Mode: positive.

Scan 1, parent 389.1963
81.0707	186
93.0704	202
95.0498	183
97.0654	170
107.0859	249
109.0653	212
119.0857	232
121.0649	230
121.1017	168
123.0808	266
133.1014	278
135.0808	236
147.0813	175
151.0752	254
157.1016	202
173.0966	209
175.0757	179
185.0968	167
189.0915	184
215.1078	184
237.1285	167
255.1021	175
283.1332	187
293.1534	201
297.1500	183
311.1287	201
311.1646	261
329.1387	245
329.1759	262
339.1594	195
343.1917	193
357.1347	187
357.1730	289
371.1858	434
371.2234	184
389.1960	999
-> The ion is C22H29O6+. Estimated probability 1.00. RT = 4.6 min

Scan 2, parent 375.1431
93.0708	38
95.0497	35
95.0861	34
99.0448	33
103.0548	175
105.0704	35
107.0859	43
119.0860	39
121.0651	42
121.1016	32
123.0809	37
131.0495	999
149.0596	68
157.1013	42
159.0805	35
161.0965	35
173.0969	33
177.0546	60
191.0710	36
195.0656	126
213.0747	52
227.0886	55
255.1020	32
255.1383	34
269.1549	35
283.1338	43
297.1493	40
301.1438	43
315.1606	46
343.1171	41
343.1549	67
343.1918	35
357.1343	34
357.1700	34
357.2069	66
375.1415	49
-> Likely formula C20H22O7 ([M+H]+, ion C20H23O7+). Estimated probability 0.88. RT = 4.8 min

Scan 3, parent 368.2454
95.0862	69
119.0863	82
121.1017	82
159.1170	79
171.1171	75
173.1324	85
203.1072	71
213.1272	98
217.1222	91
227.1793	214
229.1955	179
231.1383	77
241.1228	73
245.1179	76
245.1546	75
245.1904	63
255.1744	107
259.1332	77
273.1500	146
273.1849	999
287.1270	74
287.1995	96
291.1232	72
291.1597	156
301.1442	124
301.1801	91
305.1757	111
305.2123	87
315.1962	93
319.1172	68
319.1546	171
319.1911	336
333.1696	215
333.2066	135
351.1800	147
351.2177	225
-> Likely formula C20H30O5 ([M+NH4]+, ion C20H34NO5+). Estimated probability 0.99. RT = 5.0 min

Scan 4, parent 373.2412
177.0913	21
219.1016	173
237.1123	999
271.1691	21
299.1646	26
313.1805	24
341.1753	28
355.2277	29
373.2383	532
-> Not annotated. RT = 5.2 min

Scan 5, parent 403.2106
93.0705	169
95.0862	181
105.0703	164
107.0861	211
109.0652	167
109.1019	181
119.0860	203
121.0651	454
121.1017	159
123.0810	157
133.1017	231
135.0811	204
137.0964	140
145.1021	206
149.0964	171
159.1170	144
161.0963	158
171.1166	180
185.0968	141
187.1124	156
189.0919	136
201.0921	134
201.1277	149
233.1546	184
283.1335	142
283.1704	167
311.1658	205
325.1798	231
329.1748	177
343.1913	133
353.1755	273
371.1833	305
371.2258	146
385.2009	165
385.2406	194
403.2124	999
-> The ion is C23H31O6+. Estimated probability 1.00. RT = 5.3 min

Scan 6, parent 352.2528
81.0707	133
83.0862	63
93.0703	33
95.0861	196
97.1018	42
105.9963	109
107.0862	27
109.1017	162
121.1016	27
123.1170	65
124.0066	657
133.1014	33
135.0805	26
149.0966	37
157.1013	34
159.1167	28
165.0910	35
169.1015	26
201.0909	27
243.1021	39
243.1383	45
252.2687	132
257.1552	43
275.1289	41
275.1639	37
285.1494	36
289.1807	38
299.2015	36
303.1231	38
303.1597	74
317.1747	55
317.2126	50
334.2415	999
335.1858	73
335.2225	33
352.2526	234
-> Likely formula C17H37NO4S ([M+H]+, ion C17H38NO4S+). Class: Organic sulfonic acids and derivatives. Estimated probability 0.95. RT = 5.3 min.
Ranked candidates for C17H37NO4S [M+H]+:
30% Capnine, CC(C)CCCCCCCCCCCC(O)C(N)CS(=O)(=O)O
8% CCCCCCCCCCCCCCC(O)C(N)CS(=O)(=O)O (in silico)
62% not listed

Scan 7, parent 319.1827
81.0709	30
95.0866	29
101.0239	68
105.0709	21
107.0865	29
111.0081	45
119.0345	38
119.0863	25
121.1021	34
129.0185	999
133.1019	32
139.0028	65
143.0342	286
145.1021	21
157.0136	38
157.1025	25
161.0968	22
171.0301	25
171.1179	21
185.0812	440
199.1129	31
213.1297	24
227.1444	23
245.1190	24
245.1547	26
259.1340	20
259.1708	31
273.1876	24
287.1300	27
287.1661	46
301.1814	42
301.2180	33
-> Unassigned. RT = 5.4 min

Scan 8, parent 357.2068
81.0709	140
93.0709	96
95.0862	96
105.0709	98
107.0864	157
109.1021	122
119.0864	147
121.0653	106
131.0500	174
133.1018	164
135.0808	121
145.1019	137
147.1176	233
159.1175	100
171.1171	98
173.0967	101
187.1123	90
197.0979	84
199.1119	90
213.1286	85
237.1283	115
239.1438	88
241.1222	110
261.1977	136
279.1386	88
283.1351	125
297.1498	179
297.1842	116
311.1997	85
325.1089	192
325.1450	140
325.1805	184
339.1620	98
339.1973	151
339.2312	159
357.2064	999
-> The ion is C22H29O4+. Estimated probability 0.98. RT = 5.5 min

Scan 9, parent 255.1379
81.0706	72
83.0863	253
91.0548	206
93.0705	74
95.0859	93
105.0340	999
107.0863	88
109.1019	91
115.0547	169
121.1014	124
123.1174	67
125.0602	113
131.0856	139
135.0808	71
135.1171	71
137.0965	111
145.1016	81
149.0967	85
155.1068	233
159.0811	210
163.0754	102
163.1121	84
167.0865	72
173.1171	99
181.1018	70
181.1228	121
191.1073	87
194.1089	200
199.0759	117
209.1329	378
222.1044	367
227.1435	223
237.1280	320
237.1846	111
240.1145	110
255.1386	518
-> The ion is C17H19O2+. Estimated probability 1.00. RT = 5.6 min

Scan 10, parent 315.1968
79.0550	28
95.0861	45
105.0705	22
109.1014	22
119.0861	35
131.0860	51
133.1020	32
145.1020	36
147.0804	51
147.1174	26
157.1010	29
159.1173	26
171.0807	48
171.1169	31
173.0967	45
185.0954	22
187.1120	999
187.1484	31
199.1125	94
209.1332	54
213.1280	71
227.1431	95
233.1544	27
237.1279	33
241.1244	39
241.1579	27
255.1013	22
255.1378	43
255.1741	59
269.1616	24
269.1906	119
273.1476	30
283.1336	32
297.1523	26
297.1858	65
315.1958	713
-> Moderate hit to 1,4a-dimethyl-9-oxo-7-propan-2-yl-3,4,10,10a-tetrahydro-2H-phenanthrene-1-carboxylic acid, CC(C)c1ccc2c(c1)C(=O)CC1C(C)(C(=O)O)CCCC21C; C20H26O3 as [M+H]+. The formula is firmer than the structure. RT = 5.9 min

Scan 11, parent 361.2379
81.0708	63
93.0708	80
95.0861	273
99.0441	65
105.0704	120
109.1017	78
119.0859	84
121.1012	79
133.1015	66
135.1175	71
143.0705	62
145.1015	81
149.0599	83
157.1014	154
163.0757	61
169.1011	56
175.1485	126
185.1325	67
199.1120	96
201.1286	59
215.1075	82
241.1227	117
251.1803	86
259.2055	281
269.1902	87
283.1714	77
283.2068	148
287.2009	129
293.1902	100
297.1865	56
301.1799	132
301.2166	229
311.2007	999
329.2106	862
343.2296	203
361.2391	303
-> The ion is C22H33O4+. Estimated probability 0.99. RT = 6.4 min

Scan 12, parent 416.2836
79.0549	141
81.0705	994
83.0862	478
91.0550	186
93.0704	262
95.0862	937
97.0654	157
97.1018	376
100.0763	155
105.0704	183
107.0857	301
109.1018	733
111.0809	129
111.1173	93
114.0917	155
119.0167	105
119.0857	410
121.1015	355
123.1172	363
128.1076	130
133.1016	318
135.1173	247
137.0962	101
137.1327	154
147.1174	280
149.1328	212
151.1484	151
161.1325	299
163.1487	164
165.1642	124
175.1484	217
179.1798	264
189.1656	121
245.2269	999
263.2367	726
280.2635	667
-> Likely formula C22H41NO4S ([M+H]+, ion C22H42NO4S+). Estimated probability 0.92. RT = 6.4 min

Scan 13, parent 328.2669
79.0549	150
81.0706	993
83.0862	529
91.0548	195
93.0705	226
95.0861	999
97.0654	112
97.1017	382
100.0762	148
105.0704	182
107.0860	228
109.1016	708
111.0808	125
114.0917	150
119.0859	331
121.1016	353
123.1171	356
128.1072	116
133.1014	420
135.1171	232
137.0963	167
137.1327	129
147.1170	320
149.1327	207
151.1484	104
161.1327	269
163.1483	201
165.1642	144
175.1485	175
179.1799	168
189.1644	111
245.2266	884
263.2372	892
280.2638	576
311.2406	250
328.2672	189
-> C19H38NOS+ fits the precursor and fragments; [M+H]+ of C19H37NOS. Structure not assigned. RT = 7.8 min

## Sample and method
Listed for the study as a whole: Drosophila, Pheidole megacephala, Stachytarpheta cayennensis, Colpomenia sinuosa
Acquired on: Q Exactive
Latitude and longitude as deposited: 21.62 N, 158.01 W
Material: seawater dissolved organic matter
Extract: methanol (100%)
Method: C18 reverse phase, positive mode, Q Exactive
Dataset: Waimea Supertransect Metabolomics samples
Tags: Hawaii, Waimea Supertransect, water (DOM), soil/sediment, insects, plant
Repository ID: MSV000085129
